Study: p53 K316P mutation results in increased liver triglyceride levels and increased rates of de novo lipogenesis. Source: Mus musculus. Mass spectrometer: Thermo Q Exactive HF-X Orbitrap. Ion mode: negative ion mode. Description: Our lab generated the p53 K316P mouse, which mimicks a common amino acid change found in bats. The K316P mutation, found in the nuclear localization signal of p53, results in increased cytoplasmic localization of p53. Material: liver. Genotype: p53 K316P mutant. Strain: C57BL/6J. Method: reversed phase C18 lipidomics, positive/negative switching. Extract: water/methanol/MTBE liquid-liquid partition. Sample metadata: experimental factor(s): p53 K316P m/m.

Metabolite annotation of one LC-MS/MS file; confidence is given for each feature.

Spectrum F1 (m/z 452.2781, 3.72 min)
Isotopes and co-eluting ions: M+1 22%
255.2325: 100%
213.0144: 20%
196.0379: 10% [C5H11NO5P-]
143.0108: 8%
255.2615: 5%
78.9578: 5%
452.2759: 5% [C21H43NO7P- precursor]
151.8504: 5%
264.7604: 4%
Which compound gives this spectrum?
Lipid: LPE 16:0 (C21H44NO7P, [M-H]-). The spectrum gives chain length, not branching or attachment site.

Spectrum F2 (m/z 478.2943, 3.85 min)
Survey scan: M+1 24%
281.2485: 100% [C18H33O2- loss of C5H12NO5P]
405.1084: 33%
125.8724: 16%
196.0385: 9% [C5H11NO5P-]
126.8808: 8%
157.8623: 5%
302.2367: 5%
125.0344: 5%
422.4476: 5%
213.8778: 4%
278.7574: 4%
58.9066: 4%
What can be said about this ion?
Fragments are those of a lysophosphatidylethanolamine. Mass fits LPE 18:1, C23H46NO7P, as [M-H]-.

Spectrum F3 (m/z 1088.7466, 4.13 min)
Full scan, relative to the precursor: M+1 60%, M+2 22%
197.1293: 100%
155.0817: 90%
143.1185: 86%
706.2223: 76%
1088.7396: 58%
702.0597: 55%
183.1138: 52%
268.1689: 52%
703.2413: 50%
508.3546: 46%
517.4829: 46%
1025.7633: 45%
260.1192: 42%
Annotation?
Not annotated.

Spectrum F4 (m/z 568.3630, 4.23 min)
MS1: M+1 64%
283.2646: 100% [C18H35O2-]
216.8309: 25%
508.3435: 10% [C25H51NO7P- loss of C2H4O2]
302.2263: 7%
344.1345: 7%
364.8785: 7%
157.8237: 6%
153.8656: 6%
252.9019: 6%
271.7564: 6%
105.0279: 6%
Identity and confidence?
Fragments are those of a lysophosphatidylcholine. Mass fits LPC 18:0, C26H54NO7P, as [M+HCOO]-. The spectrum gives chain length, not branching or attachment site.

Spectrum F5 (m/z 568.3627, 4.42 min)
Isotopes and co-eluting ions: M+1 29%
283.2639: 100%
508.3411: 6% [C25H51NO7P- loss of C2H4O2]
302.1899: 5% [C15H29NO3P-]
Which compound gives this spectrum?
LPC 18:0, C26H54NO7P, [M+HCOO]-; lysophosphatidylcholine by its class-specific fragments. The spectrum gives chain length, not branching or attachment site.

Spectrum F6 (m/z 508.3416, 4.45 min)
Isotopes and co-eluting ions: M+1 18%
283.2645: 100% [C18H35O2-]
78.9580: 5%
224.0696: 5% [C7H15NO5P-]
508.3407: 4% [C25H51NO7P- precursor]
Best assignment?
Ion C25H51NO7P-, likely [M-H]- of C25H52NO7P; structure open. Class: Glycerophospholipids. Confidence 0.99.
Possible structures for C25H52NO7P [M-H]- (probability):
  CCCCCCCCCCCCCCCCCC(=O)OCC(O)COP(=O)(O)OCCN(C)C, p=0.47
  not listed, p=0.53

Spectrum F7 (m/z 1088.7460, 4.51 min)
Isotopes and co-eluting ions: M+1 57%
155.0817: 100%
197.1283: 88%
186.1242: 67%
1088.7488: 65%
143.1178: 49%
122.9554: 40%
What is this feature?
No annotation.

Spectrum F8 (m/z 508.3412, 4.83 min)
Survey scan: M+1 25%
283.2642: 100% [C18H35O2-]
224.0693: 10% [C7H15NO5P-]
78.9579: 7%
508.3428: 5% [C25H51NO7P- precursor]
Which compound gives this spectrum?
Ion C25H51NO7P-, likely [M-H]- of C25H52NO7P; structure open. Confidence 0.99.
Possible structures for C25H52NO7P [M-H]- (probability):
  CCCCCCCCCCCCCCCCCC(=O)OCC(O)COP(=O)(O)OCCN(C)C, p=0.47
  not listed, p=0.53

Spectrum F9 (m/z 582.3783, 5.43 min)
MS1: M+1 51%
297.2801: 100% [C19H37O2-]
522.3582: 19% [C26H53NO7P- loss of C2H4O2]
449.0958: 17%
65.9772: 16%
402.4828: 16%
Best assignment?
LPC 19:0, C27H56NO7P, [M+HCOO]-; lysophosphatidylcholine by its class-specific fragments. The spectrum gives chain length, not branching or attachment site.

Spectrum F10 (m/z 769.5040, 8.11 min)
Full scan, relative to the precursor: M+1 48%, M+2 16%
279.2334: 100% [C18H31O2-]
281.2492: 34% [C18H33O2-]
277.2175: 30% [C18H29O2-]
302.1942: 9%
163.1979: 8%
373.9510: 8%
195.2232: 8%
692.9566: 8%
232.8211: 8%
Annotation?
Ion C42H74O10P-, likely [M-H]- of C42H75O10P; structure open. Confidence 0.96.

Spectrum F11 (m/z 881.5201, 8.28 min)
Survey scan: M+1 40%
279.2320: 100%
303.2326: 72%
241.0119: 47% [C6H10O8P-]
415.0157: 36%
183.1824: 35%
152.9968: 35% [C3H6O5P-]
Identity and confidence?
Head-group and chain ions give phosphatidylinositol: PI 18:2_20:4, C47H79O13P, [M-H]-.

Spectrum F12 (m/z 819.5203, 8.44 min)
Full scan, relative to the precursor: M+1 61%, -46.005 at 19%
281.2495: 100% [C18H33O2-]
60.9940: 24% [CHO3-]
327.2327: 16% [C15H36O5P-]
283.2400: 14%
502.7895: 14%
107.9228: 13%
464.2277: 13%
509.2943: 12% [C31H41O6-]
783.4821: 12%
135.9085: 12%
506.5024: 12%
165.1505: 11%
184.1120: 11%
139.9462: 10%
What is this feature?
Ion formula C46H76O10P-; adduct and structure open. Class: Glycerophospholipids. Confidence 1.00.
